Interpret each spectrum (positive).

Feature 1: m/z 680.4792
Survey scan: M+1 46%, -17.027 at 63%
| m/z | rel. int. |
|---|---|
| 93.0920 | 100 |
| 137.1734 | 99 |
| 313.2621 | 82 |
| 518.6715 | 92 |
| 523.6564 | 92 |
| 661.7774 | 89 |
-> Not annotated. RT = 1.4 min Collision energy 50.

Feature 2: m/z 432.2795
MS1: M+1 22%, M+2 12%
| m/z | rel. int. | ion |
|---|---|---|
| 89.0598 | 100 | C4H9O2+ |
| 95.9434 | 40 |  |
| 133.0854 | 33 | C6H13O3+ |
| 229.9075 | 38 |  |
-> The ion is C18H42NO10+. RT = 1.5 min Collision energy 50.

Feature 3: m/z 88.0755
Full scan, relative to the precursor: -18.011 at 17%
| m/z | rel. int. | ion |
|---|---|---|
| 43.0178 | 23 | C2H3O+ (loss of C2H7N) |
| 57.0078 | 11 |  |
| 70.0653 | 45 | C4H8N+ (loss of H2O) |
| 88.0757 | 100 | C4H10NO+ (precursor) |
-> Likely formula C4H9NO ([M+H]+, ion C4H10NO+). RT = 1.5 min Collision energy 50.
Possible structures for C4H9NO [M+H]+ (probability): 3-aminobut-3-en-2-ol, C=C(N)C(C)O: 15%; 2-(1-Aziridinyl)ethanol, OCCN1CC1: 7%; (1-methylaziridin-2-yl)methanol, CN1CC1CO: 4%; not listed: 74%

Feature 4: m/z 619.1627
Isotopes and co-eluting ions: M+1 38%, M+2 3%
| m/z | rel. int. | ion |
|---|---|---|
| 83.9343 | 3 |  |
| 134.9309 | 3 |  |
| 145.9831 | 3 |  |
| 150.1894 | 4 |  |
| 385.8190 | 4 |  |
| 485.1105 | 4 |  |
| 486.1165 | 4 | C20H27F2KNO6S+ |
| 499.1245 | 4 |  |
| 500.1336 | 14 | C20H31KNO9S+ |
| 501.1379 | 78 |  |
| 560.1531 | 39 |  |
| 619.1638 | 100 | C23H34F2KN4O9S+ (precursor) |
-> Level 4: C23H34F2KN4O9S+. RT = 1.4 min Collision energy 50.

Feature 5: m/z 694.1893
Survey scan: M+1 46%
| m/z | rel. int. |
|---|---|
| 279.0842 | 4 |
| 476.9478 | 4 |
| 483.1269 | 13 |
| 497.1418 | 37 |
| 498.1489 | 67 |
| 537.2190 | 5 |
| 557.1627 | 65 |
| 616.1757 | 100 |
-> Unknown. RT = 1.5 min Collision energy 50.

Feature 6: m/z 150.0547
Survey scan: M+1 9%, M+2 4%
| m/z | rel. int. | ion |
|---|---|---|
| 51.0143 | 8 |  |
| 53.0386 | 10 | C4H5+ (loss of C4H3NO2) |
| 67.0544 | 35 | C5H7+ (loss of C3HNO2) |
| 94.0650 | 55 | C6H8N+ (loss of C2O2) |
| 122.0606 | 25 | C7H8NO+ (loss of CO) |
| 150.0549 | 100 | C8H8NO2+ (precursor) |
-> The ion is C8H8NO2+. RT = 1.4 min Collision energy 50.

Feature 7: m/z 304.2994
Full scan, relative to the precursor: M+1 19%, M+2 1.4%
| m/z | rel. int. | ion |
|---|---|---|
| 58.0650 | 32 | C3H8N+ |
| 91.0541 | 100 | C7H7+ |
| 212.2371 | 22 | C14H30N+ (loss of C7H8) |
| 304.2997 | 68 | C21H38N+ (precursor) |
-> The ion is C21H38N+. Class: Benzene and substituted derivatives. RT = 1.4 min Collision energy 50.

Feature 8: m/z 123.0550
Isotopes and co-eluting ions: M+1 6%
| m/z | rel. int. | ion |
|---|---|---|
| 76.0942 | 3 |  |
| 80.0494 | 18 | C5H6N+ (loss of HNCO) |
| 96.0442 | 2 | C5H6NO+ (loss of HCN) |
| 108.9286 | 2 |  |
| 123.0552 | 100 | C6H7N2O+ (precursor) |
-> Likely formula C6H6N2O ([M+H]+, ion C6H7N2O+). RT = 1.5 min Collision energy 50.
Possible structures for C6H6N2O [M+H]+ (probability): Nicotinamide, NC(=O)c1cccnc1: 49%; Isonicotinamide, NC(=O)c1ccncc1: 35%; not listed: 16%

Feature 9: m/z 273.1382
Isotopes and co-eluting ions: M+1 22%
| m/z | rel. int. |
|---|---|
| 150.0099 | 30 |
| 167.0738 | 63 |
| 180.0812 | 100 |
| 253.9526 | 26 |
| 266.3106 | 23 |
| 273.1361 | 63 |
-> Unknown. RT = 1.4 min Collision energy 50.

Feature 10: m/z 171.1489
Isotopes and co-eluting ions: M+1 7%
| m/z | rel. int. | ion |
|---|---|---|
| 44.9744 | 24 |  |
| 46.0652 | 66 | C2H8N+ |
| 55.0541 | 27 | C4H7+ |
| 72.0444 | 100 | C3H6NO+ (loss of C6H13N) |
| 83.0856 | 28 | C6H11+ (loss of C3H8N2O) |
| 84.0554 | 17 |  |
| 89.0709 | 37 | C3H9N2O+ (loss of C6H10) |
| 120.8712 | 17 |  |
-> 3-Cyclohexyl-1,1-dimethylurea, CN(C)C(=O)NC1CCCCC1 or a close isomer (C9H18N2O, [M+H]+). Class: Organic carbonic acids and derivatives. RT = 1.5 min Collision energy 50.
Possible structures for C9H18N2O [M+H]+ (probability): 3-Cyclohexyl-1,1-dimethylurea, CN(C)C(=O)NC1CCCCC1: 45%; not listed: 55%

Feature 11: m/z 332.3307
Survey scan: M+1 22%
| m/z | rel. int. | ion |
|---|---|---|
| 58.0651 | 38 | C3H8N+ |
| 91.0541 | 100 | C7H7+ |
| 240.2684 | 25 | C16H34N+ (loss of C7H8) |
| 332.3309 | 83 | C23H42N+ (precursor) |
-> Benzyl-dimethyl-tetradecylammonium, CCCCCCCCCCCCCC[N+](C)(C)Cc1ccccc1 or a close isomer (C23H42N, [M]+). Class: Benzene and substituted derivatives. RT = 1.4 min Collision energy 50.
Possible structures for C23H42N [M]+ (probability): Benzyl-dimethyl-tetradecylammonium, CCCCCCCCCCCCCC[N+](C)(C)Cc1ccccc1: 97%; not listed: 3%

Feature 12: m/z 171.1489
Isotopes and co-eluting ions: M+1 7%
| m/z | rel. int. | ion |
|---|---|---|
| 46.0652 | 82 | C2H8N+ |
| 55.0339 | 19 |  |
| 55.0542 | 33 | C4H7+ |
| 57.0699 | 21 | C4H9+ |
| 72.0441 | 100 | C3H6NO+ (loss of C6H13N) |
| 82.8674 | 22 |  |
| 89.0710 | 43 | C3H9N2O+ (loss of C6H10) |
| 100.1123 | 25 | C6H14N+ (loss of C3H5NO) |
| 171.1491 | 63 | C9H19N2O+ (precursor) |
-> Likely formula C9H18N2O ([M+H]+, ion C9H19N2O+). Class: Organic carbonic acids and derivatives. RT = 1.4 min Collision energy 50.
Possible structures for C9H18N2O [M+H]+ (probability): 3-Cyclohexyl-1,1-dimethylurea, CN(C)C(=O)NC1CCCCC1: 19%; not listed: 81%

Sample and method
MS platform: Thermo Orbitrap Exploris 240
Run type: pooled QC
Sample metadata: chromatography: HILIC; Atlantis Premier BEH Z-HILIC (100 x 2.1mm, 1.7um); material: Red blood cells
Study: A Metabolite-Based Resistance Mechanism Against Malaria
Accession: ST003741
